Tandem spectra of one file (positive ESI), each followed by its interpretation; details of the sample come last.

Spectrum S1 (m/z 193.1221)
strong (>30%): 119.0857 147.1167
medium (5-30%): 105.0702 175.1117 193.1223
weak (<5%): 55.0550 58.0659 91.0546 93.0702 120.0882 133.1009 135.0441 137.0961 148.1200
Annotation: Ion C12H17O2+, likely [M+H]+ of C12H16O2; structure open. tR 275 s.

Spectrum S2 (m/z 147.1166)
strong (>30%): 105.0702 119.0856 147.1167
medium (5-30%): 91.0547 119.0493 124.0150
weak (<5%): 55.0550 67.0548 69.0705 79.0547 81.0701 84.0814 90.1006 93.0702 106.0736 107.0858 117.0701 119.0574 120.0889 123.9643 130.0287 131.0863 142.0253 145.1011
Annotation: Peaks explained: 119.0856 C9H11+, 105.0702 C8H9+, 91.0547 C7H7+, 55.0550 C4H7+. Composition C11H15+; not identified further. tR 276 s.

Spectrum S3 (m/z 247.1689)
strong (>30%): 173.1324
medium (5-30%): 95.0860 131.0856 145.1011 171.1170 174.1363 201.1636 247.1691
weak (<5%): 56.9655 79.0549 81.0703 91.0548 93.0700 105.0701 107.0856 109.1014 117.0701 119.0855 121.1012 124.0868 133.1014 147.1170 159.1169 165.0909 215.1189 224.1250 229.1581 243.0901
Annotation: Fragment formulas: 201.1636 C15H21+, 173.1324 C13H17+, 171.1170 C13H15+, 145.1011 C11H13+, 131.0856 C10H11+, 95.0860 C7H11+. Composition C16H23O2+; not identified further. tR 276 s.

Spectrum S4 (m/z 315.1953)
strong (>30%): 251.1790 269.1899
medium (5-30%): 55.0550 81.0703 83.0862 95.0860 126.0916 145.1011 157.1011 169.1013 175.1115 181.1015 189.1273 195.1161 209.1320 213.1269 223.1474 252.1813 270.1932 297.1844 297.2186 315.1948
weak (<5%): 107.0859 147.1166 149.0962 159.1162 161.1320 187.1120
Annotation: Assigned ions: 269.1899 C19H25O+, 251.1790 C19H23+. Ion C20H27O3+, likely [M+H]+ of C20H26O3; structure open. tR 277 s.

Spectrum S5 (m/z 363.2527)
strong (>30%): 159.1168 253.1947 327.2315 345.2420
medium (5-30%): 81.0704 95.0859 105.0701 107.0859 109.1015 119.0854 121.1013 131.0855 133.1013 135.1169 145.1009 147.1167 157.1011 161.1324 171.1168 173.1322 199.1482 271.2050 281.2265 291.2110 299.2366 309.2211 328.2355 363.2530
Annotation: Main product ions: 345.2420 C22H33O3+, 327.2315 C22H31O2+. Level 3: related to the [M+H]+ ion of Digitoxigenin, CC12CCC(O)CC1CCC1C2CCC2(C)C(C3=CC(=O)OC3)CCC12O, with -C (-12.0000 Da). Formula C22H34O4, [M+H]+. The link is tentative. tR 279 s.

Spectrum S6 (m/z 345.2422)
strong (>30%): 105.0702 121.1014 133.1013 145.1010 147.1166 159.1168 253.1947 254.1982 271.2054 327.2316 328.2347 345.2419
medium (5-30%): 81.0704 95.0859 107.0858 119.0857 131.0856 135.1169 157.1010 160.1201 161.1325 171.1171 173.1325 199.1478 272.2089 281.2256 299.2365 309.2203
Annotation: Fragment formulas: 327.2316 C22H31O2+, 271.2054 C19H27O+, 253.1947 C19H25+, 159.1168 C12H15+. Composition C22H33O3+; not identified further. tR 280 s.

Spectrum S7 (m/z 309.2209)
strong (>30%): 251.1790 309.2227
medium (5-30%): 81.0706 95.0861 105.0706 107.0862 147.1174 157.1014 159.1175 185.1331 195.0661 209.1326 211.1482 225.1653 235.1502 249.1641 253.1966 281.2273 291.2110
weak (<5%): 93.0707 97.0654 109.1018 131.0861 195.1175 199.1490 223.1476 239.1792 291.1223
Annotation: Fragment formulas: 291.2110 C22H27+, 251.1790 C19H23+. Composition C22H29O+; not identified further. tR 281 s.

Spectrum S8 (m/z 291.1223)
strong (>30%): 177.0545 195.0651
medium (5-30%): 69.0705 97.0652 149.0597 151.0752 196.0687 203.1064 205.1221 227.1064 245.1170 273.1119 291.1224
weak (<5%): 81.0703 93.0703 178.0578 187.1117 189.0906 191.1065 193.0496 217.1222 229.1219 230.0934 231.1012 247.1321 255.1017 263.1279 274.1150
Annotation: Peaks explained: 273.1119 C16H17O4+, 245.1170 C15H17O3+, 195.0651 C10H11O4+, 177.0545 C10H9O3+, 97.0652 C6H9O+, 69.0705 C5H9+. Ion C16H19O5+, likely [M+H]+ of C16H18O5; structure open. tR 282 s.

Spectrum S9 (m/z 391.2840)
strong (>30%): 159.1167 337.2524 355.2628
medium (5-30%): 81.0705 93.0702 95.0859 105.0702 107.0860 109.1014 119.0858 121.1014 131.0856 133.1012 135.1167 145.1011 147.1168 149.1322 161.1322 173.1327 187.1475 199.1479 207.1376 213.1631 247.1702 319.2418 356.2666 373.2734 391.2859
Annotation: Ion C24H39O4+, likely [M+H]+ of C24H38O4; structure open. Likely class: Steroids and steroid derivatives. tR 283 s.
Ranked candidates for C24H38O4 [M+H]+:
- 0.09 CC(CCC(=O)O)C1CCC2C3CC(=O)C4CC(O)CCC4(C)C3CCC12C
- 0.05 3beta,7beta-Dihydroxychol-5-en-24-oic Acid, CC(CCC(=O)O)C1CCC2C3C(O)C=C4CC(O)CCC4(C)C3CCC12C
- 0.86 other

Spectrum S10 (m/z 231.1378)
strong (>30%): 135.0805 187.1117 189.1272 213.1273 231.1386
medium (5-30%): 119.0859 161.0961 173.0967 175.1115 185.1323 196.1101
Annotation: Composition C15H19O2+; not identified further. tR 286 s.

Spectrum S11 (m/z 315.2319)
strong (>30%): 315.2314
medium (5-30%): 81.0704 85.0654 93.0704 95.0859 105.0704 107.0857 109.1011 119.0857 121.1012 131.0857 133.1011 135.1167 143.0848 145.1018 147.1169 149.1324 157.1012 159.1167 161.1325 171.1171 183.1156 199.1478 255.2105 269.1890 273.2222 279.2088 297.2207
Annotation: Main product ions: 297.2207 C21H29O+, 255.2105 C19H27+. Composition C21H31O2+; not identified further. tR 288 s.

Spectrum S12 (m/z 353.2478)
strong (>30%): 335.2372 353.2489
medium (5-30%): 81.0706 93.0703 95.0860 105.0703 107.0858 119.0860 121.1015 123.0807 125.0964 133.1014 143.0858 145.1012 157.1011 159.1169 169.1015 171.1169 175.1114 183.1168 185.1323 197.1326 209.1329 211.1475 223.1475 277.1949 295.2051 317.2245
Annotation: Composition C24H33O2+; not identified further. Likely class: Steroids and steroid derivatives. tR 288 s.

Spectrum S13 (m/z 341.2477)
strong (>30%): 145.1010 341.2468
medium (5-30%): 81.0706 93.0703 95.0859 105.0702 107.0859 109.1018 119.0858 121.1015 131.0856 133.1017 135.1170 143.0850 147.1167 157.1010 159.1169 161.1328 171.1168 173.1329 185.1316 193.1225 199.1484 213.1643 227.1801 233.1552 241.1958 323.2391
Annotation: Ion C23H33O2+, likely [M+H-2H2O]+ of C23H36O4; structure open. Likely class: Steroids and steroid derivatives. tR 289 s.

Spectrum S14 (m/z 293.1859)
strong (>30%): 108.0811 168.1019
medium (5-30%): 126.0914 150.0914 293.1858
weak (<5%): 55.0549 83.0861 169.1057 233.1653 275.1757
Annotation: Main product ions: 168.1019 C9H14NO2+, 108.0811 C7H10N+. Composition C16H25N2O3+; not identified further. tR 291 s.

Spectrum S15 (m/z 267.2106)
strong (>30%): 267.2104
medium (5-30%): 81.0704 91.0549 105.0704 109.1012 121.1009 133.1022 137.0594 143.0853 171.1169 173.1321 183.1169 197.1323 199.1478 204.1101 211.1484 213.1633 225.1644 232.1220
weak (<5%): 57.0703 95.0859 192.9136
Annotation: Composition C20H27+; not identified further. tR 292 s.
Ranked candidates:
- 0.30 C=CC1(C)C=C2CCC3C(C)(C(=O)O)CCCC3(C)C2CC1 as [M+H-2H2O]+
- 0.06 CC1C23CCCC2=C2CC4C=C5CCCC5CC4C21C3 as [M+H]+
- 0.64 other

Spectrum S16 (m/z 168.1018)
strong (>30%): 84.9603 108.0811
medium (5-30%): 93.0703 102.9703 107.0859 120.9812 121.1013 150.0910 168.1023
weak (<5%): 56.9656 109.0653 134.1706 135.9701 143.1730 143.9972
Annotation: Ion C9H14NO2+, likely [M+H]+ of C9H13NO2; structure open. tR 293 s.

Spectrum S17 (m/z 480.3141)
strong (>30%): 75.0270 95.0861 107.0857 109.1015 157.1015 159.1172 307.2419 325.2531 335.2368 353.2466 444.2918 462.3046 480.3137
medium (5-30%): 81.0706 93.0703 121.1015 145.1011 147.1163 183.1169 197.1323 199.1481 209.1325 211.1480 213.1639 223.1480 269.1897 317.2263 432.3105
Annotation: Fragments: 462.3046 C27H44NO3S+, 335.2368 C24H31O+, 325.2531 C23H33O+, 109.1015 C8H13+, 95.0861 C7H11+, 75.0270 C3H7S+. Ion C27H46NO4S+, likely [M+H]+ of C27H45NO4S; structure open. tR 296 s.
Ranked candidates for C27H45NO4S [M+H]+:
- 0.11 CSCCNC(=O)C=CC(C)C1CCC2C3C(O)C(O)C4CC(O)CCC4(C)C3CCC12C (in silico)
- 0.04 CSCCNC(=O)CC=C(C)C1CCC2C3C(O)CC4CC(O)CCC4(C)C3CC(O)C12C (in silico)
- 0.85 other

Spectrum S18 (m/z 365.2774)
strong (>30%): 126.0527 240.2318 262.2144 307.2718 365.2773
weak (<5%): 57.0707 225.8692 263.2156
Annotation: Lauramidopropyl betaine, CCCCCCCCCCCC(=O)NCCC[N+](C)(C)CC(=O)[O-] or a close isomer (C19H38N2O3, [M+Na]+). Likely class: Carboxylic acids and derivatives. tR 296 s.
Ranked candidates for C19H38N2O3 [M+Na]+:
- 0.94 Lauramidopropyl betaine, CCCCCCCCCCCC(=O)NCCC[N+](C)(C)CC(=O)[O-]
- 0.06 other

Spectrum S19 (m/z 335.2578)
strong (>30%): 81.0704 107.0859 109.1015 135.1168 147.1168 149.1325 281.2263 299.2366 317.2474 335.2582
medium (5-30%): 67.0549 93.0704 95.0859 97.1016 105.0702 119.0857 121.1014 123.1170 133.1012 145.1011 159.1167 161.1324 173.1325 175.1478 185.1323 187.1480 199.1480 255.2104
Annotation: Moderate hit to 11-Keto-pregnanediol, CC(O)C1CCC2C3CCC4CC(O)CCC4(C)C3C(=O)CC12C; C21H34O3 as [M+H]+. The formula is firmer than the structure. tR 297 s.

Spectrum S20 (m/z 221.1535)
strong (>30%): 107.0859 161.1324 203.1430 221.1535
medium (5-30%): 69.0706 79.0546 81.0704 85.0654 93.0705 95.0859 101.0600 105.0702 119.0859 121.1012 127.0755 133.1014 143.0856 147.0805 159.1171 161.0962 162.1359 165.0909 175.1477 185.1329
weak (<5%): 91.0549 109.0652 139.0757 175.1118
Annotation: Composition C14H21O2+; not identified further. tR 299 s.

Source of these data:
Organism: Rattus norvegicus
Mass spectrometer: Q Exactive
Preparation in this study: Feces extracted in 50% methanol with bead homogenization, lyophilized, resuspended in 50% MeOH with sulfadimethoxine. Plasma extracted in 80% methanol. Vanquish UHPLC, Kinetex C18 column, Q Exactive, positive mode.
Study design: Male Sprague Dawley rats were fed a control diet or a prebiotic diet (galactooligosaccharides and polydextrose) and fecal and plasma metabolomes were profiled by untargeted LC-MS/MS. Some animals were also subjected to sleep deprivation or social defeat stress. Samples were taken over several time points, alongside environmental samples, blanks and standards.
Time: time point 3
Strain: Sprague Dawley
Material: feces
Method: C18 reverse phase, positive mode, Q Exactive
Extract: methanol-water methanol-water (1:1)
Treatment: prebiotic diet (GOS and polydextrose)
Sleep: sleep deprivation
Latitude and longitude as deposited: 42.06 N, 87.67 W
Dataset: ONR Primary - Stool and Plasma
Repository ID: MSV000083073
